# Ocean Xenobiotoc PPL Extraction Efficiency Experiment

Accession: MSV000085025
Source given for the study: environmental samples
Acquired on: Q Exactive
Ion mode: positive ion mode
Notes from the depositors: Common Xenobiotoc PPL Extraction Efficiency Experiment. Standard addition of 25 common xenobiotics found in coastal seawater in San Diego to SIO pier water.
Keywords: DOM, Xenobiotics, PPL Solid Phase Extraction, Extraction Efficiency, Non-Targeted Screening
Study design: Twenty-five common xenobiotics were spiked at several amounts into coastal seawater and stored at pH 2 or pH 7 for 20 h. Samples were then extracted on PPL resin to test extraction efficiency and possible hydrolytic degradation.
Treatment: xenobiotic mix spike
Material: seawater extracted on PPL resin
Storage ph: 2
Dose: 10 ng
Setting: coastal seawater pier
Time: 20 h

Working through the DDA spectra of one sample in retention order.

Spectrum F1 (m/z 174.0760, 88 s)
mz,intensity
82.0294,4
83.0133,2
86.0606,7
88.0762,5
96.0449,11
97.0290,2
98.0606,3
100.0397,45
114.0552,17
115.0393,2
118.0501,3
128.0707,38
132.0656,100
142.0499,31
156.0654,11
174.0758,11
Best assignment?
Composition C7H12NO4+; not identified further.

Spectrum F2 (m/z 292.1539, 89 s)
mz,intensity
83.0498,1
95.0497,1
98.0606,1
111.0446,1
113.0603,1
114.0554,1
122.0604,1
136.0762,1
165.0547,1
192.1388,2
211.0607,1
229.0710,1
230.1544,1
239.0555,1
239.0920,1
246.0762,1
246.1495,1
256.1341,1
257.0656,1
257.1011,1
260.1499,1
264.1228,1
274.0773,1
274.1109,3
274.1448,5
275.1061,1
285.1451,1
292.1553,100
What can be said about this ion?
Fragments: 274.1448 C16H20NO3+, 192.1388 C12H18NO+. Composition C16H22NO4+; not identified further.

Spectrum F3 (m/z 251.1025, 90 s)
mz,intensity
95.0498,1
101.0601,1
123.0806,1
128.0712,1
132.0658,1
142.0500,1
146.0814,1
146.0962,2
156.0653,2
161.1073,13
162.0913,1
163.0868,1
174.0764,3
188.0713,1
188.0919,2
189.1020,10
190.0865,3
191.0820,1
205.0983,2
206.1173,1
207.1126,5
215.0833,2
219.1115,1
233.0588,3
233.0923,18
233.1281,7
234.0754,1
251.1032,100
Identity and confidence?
Composition C12H15N2O4+; not identified further.
